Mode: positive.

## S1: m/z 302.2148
>50% at m/z 165.1639 [C12H21+] / 189.1639 [C14H21+].
10-50% at m/z 69.0703 [C5H9+] / 81.0700 [C6H9+] / 83.0857 [C6H11+] / 95.0855 [C7H11+] / 109.1013 [C8H13+] / 133.1013 [C10H13+] / 207.1743 [C14H23O+ (C2H9NOS lost)] / 285.1879 [C16H29O2S+ (NH3 lost)].
-> Best ion formula, uncertain: C16H32NO2S+. Estimated probability 0.81. It comes off at 264 s.

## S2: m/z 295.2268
>50% at m/z 277.2164 [C18H29O2+ (H2O lost)] / 295.2268 [C18H31O3+ (precursor)].
10-50% at m/z 67.0547 [C5H7+] / 71.0858 [C5H11+] / 81.0700 [C6H9+] / 93.0699 [C7H9+] / 97.1013 [C7H13+] / 99.0804 [C6H11O+] / 107.0855 [C8H11+] / 109.1012 [C8H13+].
-> The ion is C18H31O3+. Estimated probability 1.00. It comes off at 251 s.

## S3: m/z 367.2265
>50% at m/z 121.0648 [C8H9O+] / 147.0804 [C10H11O+] / 173.0962 [C12H13O+] / 367.2267 [C24H31O3+ (precursor)].
10-50% at m/z 135.0804 [C9H11O+] / 171.0804 [C12H11O+] / 187.1480 [C14H19+] / 211.1116 [C15H15O+] / 321.2215 [C23H29O+ (CH2O2 lost)] / 349.2166 [C24H29O2+ (H2O lost)].
-> The ion is C24H31O3+. Class: Steroids and steroid derivatives. Estimated probability 1.00. It comes off at 255 s.

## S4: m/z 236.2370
>50% at m/z 236.2374 [C16H30N+ (precursor)].
10-50% at m/z 67.0546 [C5H7+] / 69.0703 [C5H9+] / 81.0701 [C6H9+] / 93.0700 [C7H9+] / 95.0856 [C7H11+] / 107.0856 [C8H11+] / 121.1011 [C9H13+] / 135.1168 [C10H15+] / 224.1247.
-> The ion is C16H30N+. Estimated probability 0.99. It comes off at 264 s.

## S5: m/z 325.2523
>50% at m/z 215.1796 [C16H23+] / 325.2528 [C23H33O+ (precursor)].
10-50% at m/z 107.0855 [C8H11+].
<10% at m/z 95.0856 [C7H11+] / 109.1012 [C8H13+] / 145.1012 [C11H13+] / 147.1169 [C11H15+] / 159.1169 [C12H15+] / 161.1326 [C12H17+] / 307.2423 [C23H31+ (H2O lost)].
-> The ion is C23H33O+. Estimated probability 0.99. It comes off at 277 s.

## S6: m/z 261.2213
>50% at m/z 261.2215 [C18H29O+ (precursor)].
10-50% at m/z 69.0703 [C5H9+] / 81.0700 [C6H9+] / 95.0857 [C7H11+] / 121.1012 [C9H13+] / 133.1011 [C10H13+] / 135.1168 [C10H15+] / 149.0962 [C10H13O+] / 161.1326 [C12H17+] / 243.2110 [C18H27+ (H2O lost)].
-> The ion is C18H29O+. Estimated probability 1.00. It comes off at 275 s.

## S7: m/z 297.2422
>50% at m/z 67.0546 [C5H7+] / 81.0701 [C6H9+] / 95.0856 [C7H11+] / 121.1012 [C9H13+] / 135.1168 [C10H15+] / 233.2268 [C17H29+ (CH2O2 + H2O lost)] / 261.2216 [C18H29O+ (2 H2O lost)].
10-50% at m/z 69.0702 [C5H9+] / 107.0856 [C8H11+] / 279.2320 [C18H31O2+ (H2O lost)].
-> The ion is C18H33O3+. Estimated probability 1.00. It comes off at 275 s.

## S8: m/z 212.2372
>50% at m/z 212.2374 [C14H30N+ (precursor)].
10-50% at m/z 55.0548 [C4H7+] / 69.0702 [C5H9+] / 83.0858 [C6H11+].
<10% at m/z 57.0704 [C4H9+] / 71.0858 [C5H11+] / 84.9597 / 97.1013 [C7H13+] / 111.1167 [C8H15+] / 133.0504.
-> The ion is C14H30N+. Estimated probability 1.00. It comes off at 268 s.

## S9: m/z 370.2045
>50% at m/z 132.0114 [C4H6NO2S+] / 310.1835 [C17H28NO2S+ (C2H4O2 lost)] / 324.1993 [C18H30NO2S+ (CH2O2 lost)] / 370.2048 [C19H32NO4S+ (precursor)].
10-50% at m/z 81.0701 [C6H9+] / 95.0856 [C7H11+] / 116.0706 [C5H10NO2+] / 119.0854 [C9H11+] / 189.1635 [C14H21+] / 264.1780 [C16H26NS+].
-> Ion C19H32NO4S+, likely [M+H]+ of C19H31NO4S; structure open. Class: Carboxylic acids and derivatives. Estimated probability 0.88. It comes off at 252 s.

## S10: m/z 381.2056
>50% at m/z 381.2063 [C24H29O4+ (precursor)].
10-50% at m/z 81.0337 [C5H5O+] / 81.0701 [C6H9+] / 123.0442 [C7H7O2+] / 173.0961 [C12H13O+] / 215.1070 [C14H15O2+] / 363.1959 [C24H27O3+ (H2O lost)].
<10% at m/z 109.0648 [C7H9O+] / 149.0593 [C9H9O2+] / 321.1835.
-> The ion is C24H29O4+. Estimated probability 0.99. It comes off at 240 s.

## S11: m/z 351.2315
>50% at m/z 147.0804 [C10H11O+] / 333.2214 [C24H29O+ (H2O lost)] / 351.2332 [C24H31O2+ (precursor)].
10-50% at m/z 121.0648 [C8H9O+] / 159.1168 [C12H15+] / 171.0806 [C12H11O+] / 173.0964 [C12H13O+] / 173.1327 [C13H17+] / 187.1122 [C13H15O+] / 309.1846 [C21H25O2+ (C3H6 lost)].
-> The ion is C24H31O2+. Estimated probability 0.98. It comes off at 261 s.

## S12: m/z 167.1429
>50% at m/z 149.1326 [C11H17+ (H2O lost)] / 167.1431 [C11H19O+ (precursor)].
10-50% at m/z 69.0702 [C5H9+ (C6H10O lost)] / 81.0701 [C6H9+ (C5H10O lost)] / 83.0857 [C6H11+ (C5H8O lost)] / 84.9598 / 93.0699 [C7H9+ (C4H10O lost)] / 95.0856 [C7H11+ (C4H8O lost)] / 107.0856 [C8H11+ (C3H8O lost)] / 121.1012 [C9H13+ (C2H6O lost)].
-> The ion is C11H19O+. Estimated probability 1.00. It comes off at 233 s.

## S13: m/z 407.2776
>50% at m/z 371.2585 [C24H35O3+ (2 H2O lost)].
10-50% at m/z 81.0701 [C6H9+] / 95.0858 [C7H11+] / 199.1485 [C15H19+] / 213.1643 [C16H21+] / 215.1802 [C16H23+] / 325.2521 [C23H33O+ (CH6O4 lost)] / 347.2199 / 361.2737 [C23H37O3+ (CH2O2 lost)] / 389.2692 [C24H37O4+ (H2O lost)].
-> Ion C24H39O5+, likely [M+H]+ of C24H38O5; structure open. Class: Steroids and steroid derivatives. Estimated probability 0.79. It comes off at 242 s.

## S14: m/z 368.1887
>50% at m/z 132.0114 [C4H6NO2S+] / 308.1680 [C17H26NO2S+ (C2H4O2 lost)] / 322.1839 [C18H28NO2S+ (CH2O2 lost)] / 368.1893 [C19H30NO4S+ (precursor)].
10-50% at m/z 67.0546 [C5H7+] / 86.0060 [C3H4NS+] / 93.0699 [C7H9+] / 116.0707 [C5H10NO2+] / 262.1620 [C16H24NS+] / 363.1480.
-> Ion C19H30NO4S+, likely [M+H]+ of C19H29NO4S; structure open. Estimated probability 0.91. It comes off at 238 s.

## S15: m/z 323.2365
>50% at m/z 323.2374 [C23H31O+ (precursor)].
10-50% at m/z 145.1012 [C11H13+] / 199.1480 [C15H19+].
<10% at m/z 95.0856 [C7H11+] / 107.0855 [C8H11+] / 119.0854 [C9H11+] / 133.1003 [C10H13+] / 161.1323 [C12H17+] / 197.1325 [C15H17+] / 305.2264 [C23H29+ (H2O lost)].
-> Best ion formula, uncertain: C23H31O+. Estimated probability 0.90. It comes off at 264 s.

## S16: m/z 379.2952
>50% at m/z 361.2852 [C22H37N2O2+ (H2O lost)].
10-50% at m/z 72.0811 [C4H10N+] / 81.0701 [C6H9+] / 245.1900 [C17H25O+] / 273.1844 / 290.2124 [C18H28NO2+ (C4H11NO lost)] / 344.2588 [C22H34NO2+ (H2O + NH3 lost)] / 379.2954 [C22H39N2O3+ (precursor)].
<10% at m/z 67.0546 [C5H7+] / 163.0754 [C10H11O2+].
-> Ion C22H39N2O3+, likely [M+H]+ of C22H38N2O3; structure open. Estimated probability 0.88. It comes off at 236 s.

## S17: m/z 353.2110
>50% at m/z 353.2102 [C23H29O3+ (precursor)].
10-50% at m/z 81.0337 [C5H5O+] / 123.0441 [C7H7O2+] / 171.1169 [C13H15+] / 187.1480 [C14H19+] / 211.1479 [C16H19+] / 217.0863 [C13H13O3+] / 293.1899 [C21H25O+ (C2H4O2 lost)] / 311.1995 / 335.1996 [C23H27O2+ (H2O lost)].
-> Best ion formula, uncertain: C23H29O3+. Estimated probability 0.70. It comes off at 240 s.

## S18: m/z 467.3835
>50% at m/z 84.0809 [C5H10N+] / 130.0863 [C6H12NO2+] / 189.1234 [C8H17N2O3+].
10-50% at m/z 126.0912 [C7H12NO+] / 128.0708 [C6H10NO2+] / 128.1072 [C7H14NO+] / 147.1126 [C6H15N2O2+] / 172.0971 [C8H14NO3+] / 467.3851 [C27H51N2O4+ (precursor)].
<10% at m/z 60.0449 [C2H6NO+].
-> Ion C27H51N2O4+, likely [M+H]+ of C27H50N2O4; structure open. Class: Carboxylic acids and derivatives. Estimated probability 0.90. It comes off at 278 s.

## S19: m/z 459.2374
>50% at m/z 81.0337 [C5H5O+].
10-50% at m/z 95.0490 [C6H7O+] / 123.0442 [C7H7O2+] / 171.1168 [C13H15+] / 187.1486 [C14H19+] / 241.1227 [C16H17O2+] / 353.2114 [C23H29O3+] / 381.2066 [C24H29O4+ (C2H6O3 lost)] / 399.2173 [C24H31O5+ (C2H4O2 lost)] / 423.2150.
-> The ion is C26H35O7+. Estimated probability 1.00. It comes off at 238 s.

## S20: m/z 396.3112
>50% at m/z 236.2374 [C16H30N+].
10-50% at m/z 67.0546 [C5H7+] / 81.0700 [C6H9+] / 95.0855 [C7H11+] / 121.1012 [C9H13+] / 135.1168 [C10H15+].
<10% at m/z 93.0700 [C7H9+] / 107.0856 [C8H11+] / 109.1013 [C8H13+] / 149.1327 [C11H17+].
-> The ion is C23H42NO4+. Class: Fatty Acyls. Estimated probability 0.94. It comes off at 278 s.

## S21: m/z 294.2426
>50% at m/z 168.1019 [C9H14NO2+] / 169.1055 / 294.2426 [C18H32NO2+ (precursor)].
10-50% at m/z 67.0546 [C5H7+] / 81.0700 [C6H9+] / 88.0395 [C3H6NO2+] / 95.0853 [C7H11+] / 108.0808 [C7H10N+] / 121.1012 [C9H13+] / 248.2374 [C17H30N+ (CH2O2 lost)].
-> The ion is C18H32NO2+. Estimated probability 0.99. It comes off at 265 s.

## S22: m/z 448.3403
>50% at m/z 180.1019 [C10H14NO2+] / 430.3322 [C27H44NO3+ (H2O lost)].
10-50% at m/z 161.1326 [C12H17+] / 168.1017 [C9H14NO2+] / 255.2115 [C19H27+] / 273.2213 [C19H29O+] / 305.1870 / 309.2577.
<10% at m/z 126.0912 [C7H12NO+] / 430.2754.
-> The ion is C27H46NO4+. Class: Steroids and steroid derivatives. Estimated probability 0.99. It comes off at 223 s.

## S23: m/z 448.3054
>50% at m/z 309.2572 [C23H33+] / 327.2686 [C23H35O+] / 337.2528 [C24H33O+] / 355.2632 [C24H35O2+ (C2H7NO3 lost)] / 448.3066 [C26H42NO5+ (precursor)].
10-50% at m/z 147.1167 [C11H15+] / 161.1324 [C12H17+] / 215.1792 [C16H23+] / 319.2410 [C24H31+] / 373.2745 [C24H37O3+ (C2H5NO2 lost)].
-> The ion is C26H42NO5+. Class: Steroids and steroid derivatives. Estimated probability 1.00. It comes off at 239 s.

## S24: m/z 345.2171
>50% at m/z 285.1963 [C18H25N2O+ (C2H4O2 lost)] / 345.2172 [C20H29N2O3+ (precursor)].
10-50% at m/z 146.0600 [C9H8NO+] / 147.0551 [C8H7N2O+] / 219.0769 [C11H11N2O3+] / 284.2014 [C19H26NO+ (CH3NO2 lost)].
<10% at m/z 161.0710 [C9H9N2O+] / 205.0610 [C10H9N2O3+] / 206.0688 [C10H10N2O3+•] / 207.0764 [C10H11N2O3+].
-> Ion C20H29N2O3+, likely [M+H]+ of C20H28N2O3; structure open. Estimated probability 0.85. It comes off at 262 s.

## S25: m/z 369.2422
>50% at m/z 323.2370 [C23H31O+ (CH2O2 lost)] / 369.2425 [C24H33O3+ (precursor)].
10-50% at m/z 95.0855 [C7H11+] / 97.0648 [C6H9O+] / 109.0648 [C7H9O+] / 145.1012 [C11H13+] / 199.1481 [C15H19+] / 213.1636 [C16H21+] / 305.2262 [C23H29+ (CH2O2 + H2O lost)] / 351.2320 [C24H31O2+ (H2O lost)].
-> The ion is C24H33O3+. Class: Steroids and steroid derivatives. Estimated probability 1.00. It comes off at 263 s.
Structure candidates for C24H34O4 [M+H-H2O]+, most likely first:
3,12-Dioxochol-4-en-24-oic Acid, CC(CCC(=O)O)C1CCC2C3CCC4=CC(=O)CCC4(C)C3CC(=O)C12C, p=0.17
other, p=0.83

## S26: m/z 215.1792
>50% at m/z 215.1797 [C16H23+ (precursor)].
10-50% at m/z 95.0855 [C7H11+] / 105.0700 [C8H9+] / 107.0853 [C8H11+] / 119.0856 [C9H11+ (C7H12 lost)] / 133.1013 [C10H13+ (C6H10 lost)] / 145.1013 [C11H13+ (C5H10 lost)] / 159.1171 [C12H15+ (C4H8 lost)] / 173.1323 [C13H17+ (C3H6 lost)].
<10% at m/z 121.1011 [C9H13+ (C7H10 lost)].
-> The ion is C16H23+. Estimated probability 1.00. It comes off at 270 s.

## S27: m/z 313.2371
>50% at m/z 141.1273 [C9H17O+] / 277.2167 [C18H29O2+ (2 H2O lost)] / 295.2272 [C18H31O3+ (H2O lost)].
10-50% at m/z 67.0547 [C5H7+] / 71.0858 [C5H11+] / 81.0701 [C6H9+] / 95.0856 [C7H11+] / 99.0805 [C6H11O+] / 163.1117 [C11H15O+] / 169.1227 [C10H17O2+].
-> The ion is C18H33O4+. Estimated probability 1.00. It comes off at 251 s.

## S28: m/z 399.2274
>50% at m/z 168.1020 [C9H14NO2+].
10-50% at m/z 107.0492 [C7H7O+] / 108.0808 [C7H10N+] / 150.0915 [C9H12NO+] / 274.1442 [C16H20NO3+] / 275.1756 [C16H23N2O2+] / 293.1862 [C16H25N2O3+].
<10% at m/z 126.0913 [C7H12NO+] / 399.2275 [C23H31N2O4+ (precursor)].
-> Ion C23H31N2O4+, likely [M+H]+ of C23H30N2O4; structure open. Estimated probability 0.85. It comes off at 226 s.

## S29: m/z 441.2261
>50% at m/z 81.0337 [C5H5O+] / 381.2064 [C24H29O4+ (C2H4O2 lost)].
10-50% at m/z 95.0492 [C6H7O+] / 123.0442 [C7H7O2+] / 133.0648 [C9H9O+] / 173.0959 [C12H13O+] / 215.1063 [C14H15O2+] / 353.2112 [C23H29O3+ (C3H4O3 lost)] / 423.2154 [C26H31O5+ (H2O lost)] / 441.2287 [C26H33O6+ (precursor)].
-> The ion is C26H33O6+. Estimated probability 0.97. It comes off at 221 s.

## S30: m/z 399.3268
>50% at m/z 81.0700 [C6H9+] / 95.0857 [C7H11+] / 109.1012 [C8H13+] / 381.3162 [C27H41O+ (H2O lost)].
10-50% at m/z 85.0649 [C5H9O+] / 107.0855 [C8H11+] / 121.1014 [C9H13+] / 135.1165 [C10H15+] / 147.1167 [C11H15+] / 201.1639 [C15H21+].
-> The ion is C27H43O2+. Class: Steroids and steroid derivatives. Estimated probability 0.92. It comes off at 273 s.
Structure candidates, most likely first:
Secalciferol, C=C1CCC(O)CC1=CC=C1CCCC2(C)C1CCC2C(C)CCC(O)C(C)(C)O as [M+H-H2O]+, p=0.30
CC(CCC(O)C(C)(C)O)C1CCC2C3C(O)CC4CC(=O)CCC4(C)C3CCC12C as [M+H-2H2O]+, p=0.07
CC(CCC(=O)C(C)(C)O)C1CCC2C3CCC4CC(=O)CCC4(C)C3CCC12C as [M+H-H2O]+, p=0.04
other, p=0.59

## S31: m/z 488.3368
>50% at m/z 428.3162 [C27H42NO3+ (C2H4O2 lost)] / 488.3380 [C29H46NO5+ (precursor)].
10-50% at m/z 70.0655 [C4H8N+] / 161.1327 [C12H17+] / 271.2059 [C19H27O+] / 381.2799 [C26H37O2+] / 410.3053 [C27H40NO2+ (C2H6O3 lost)].
<10% at m/z 100.0759 [C5H10NO+] / 121.0648 [C8H9O+] / 470.3307.
-> The ion is C29H46NO5+. Class: Steroids and steroid derivatives. Estimated probability 1.00. It comes off at 239 s.

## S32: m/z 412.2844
>50% at m/z 337.2527 [C24H33O+ (C2H5NO2 lost)] / 412.2782.
10-50% at m/z 76.0396 [C2H6NO2+] / 95.0856 [C7H11+] / 158.0810 [C7H12NO3+] / 209.1327 [C16H17+] / 213.1644 [C16H21+] / 227.1434 [C16H19O+] / 319.2424 [C24H31+ (C2H7NO3 lost)] / 348.1995.
-> Level 3: related to the [M+H-2H2O]+ ion of glycodeoxycholic acid, CC(CCC(=O)NCC(=O)O)C1CCC2C3CCC4CC(O)CCC4(C)C3CC(O)C12C, with -H2 (-2.0157 Da). Ion formula C26H38NO3+. Treat the relationship as a lead only. It comes off at 234 s.

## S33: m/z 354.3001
>50% at m/z 236.2374 [C16H30N+].
10-50% at m/z 67.0546 [C5H7+] / 81.0701 [C6H9+] / 95.0856 [C7H11+] / 121.1012 [C9H13+] / 135.1168 [C10H15+].
<10% at m/z 93.0699 [C7H9+] / 107.0856 [C8H11+] / 123.1169 [C9H15+] / 336.2898 [C21H38NO2+ (H2O lost)].
-> Ion C21H40NO3+, likely [M+H]+ of C21H39NO3; structure open. Estimated probability 0.90. It comes off at 263 s.

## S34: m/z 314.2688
>50% at m/z 296.2586 [C18H34NO2+ (H2O lost)] / 314.2692 [C18H36NO3+ (precursor)].
10-50% at m/z 81.0700 [C6H9+] / 95.0856 [C7H11+] / 278.2478 [C18H32NO+ (2 H2O lost)].
<10% at m/z 67.0546 [C5H7+] / 69.0703 [C5H9+] / 71.0859 [C5H11+] / 99.0804 [C6H11O+] / 109.1012 [C8H13+].
-> The ion is C18H36NO3+. Estimated probability 0.99. It comes off at 235 s.

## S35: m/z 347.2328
>50% at m/z 347.2332 [C20H31N2O3+ (precursor)].
10-50% at m/z 218.0815 [C12H12NO3+] / 221.0922 [C11H13N2O3+].
<10% at m/z 130.0652 [C9H8N+] / 149.0712 [C8H9N2O+] / 175.0869 [C10H11N2O+] / 192.0656 [C10H10NO3+] / 270.1851 [C18H24NO+ (C2H7NO2 lost)] / 287.2123 [C18H27N2O+ (C2H4O2 lost)] / 330.2065 [C20H28NO3+ (NH3 lost)].
-> Ion C20H31N2O3+, likely [M+H]+ of C20H30N2O3; structure open. Estimated probability 0.90. It comes off at 257 s.

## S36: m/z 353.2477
>50% at m/z 353.2496 [C24H33O2+ (precursor)].
10-50% at m/z 81.0700 [C6H9+] / 105.0700 [C8H9+] / 157.1014 [C12H13+] / 159.1169 [C12H15+] / 335.2380 [C24H31O+ (H2O lost)].
<10% at m/z 95.0855 [C7H11+] / 145.1013 [C11H13+] / 225.1641 [C17H21+] / 317.2260 [C24H29+ (2 H2O lost)].
-> The ion is C24H33O2+. Class: Steroids and steroid derivatives. Estimated probability 0.99. It comes off at 234 s.

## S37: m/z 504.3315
>50% at m/z 273.2215 [C19H29O+] / 444.3106 [C27H42NO4+ (C2H4O2 lost)] / 504.3326 [C29H46NO6+ (precursor)].
10-50% at m/z 100.0394 [C4H6NO2+] / 114.0548 [C5H8NO2+] / 161.1327 [C12H17+] / 192.1025 [C11H14NO2+] / 210.1123 [C11H16NO3+] / 255.2107 [C19H27+] / 415.2851 [C26H39O4+ (C3H7NO2 lost)].
-> The ion is C29H46NO6+. Class: Steroids and steroid derivatives. Estimated probability 1.00. It comes off at 235 s.

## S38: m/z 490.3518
>50% at m/z 430.3318 [C27H44NO3+ (C2H4O2 lost)] / 490.3531 [C29H48NO5+ (precursor)].
10-50% at m/z 70.0655 [C4H8N+] / 161.1325 [C12H17+] / 255.2108 [C19H27+] / 273.2214 [C19H29O+] / 383.2946 [C26H39O2+] / 412.3211 [C27H42NO2+ (C2H6O3 lost)].
<10% at m/z 121.0648 [C8H9O+] / 472.3424 [C29H46NO4+ (H2O lost)].
-> The ion is C29H48NO5+. Class: Steroids and steroid derivatives. Estimated probability 0.99. It comes off at 228 s.

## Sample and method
Sample origin: Homo sapiens
Acquired on: Q Exactive
Treatment: Rox diet
Clinical group: rheumatoid arthritis
Material: feces
Time: day 0 of diet
Data set: Pilot Data - Human Rheumatoid arthritis
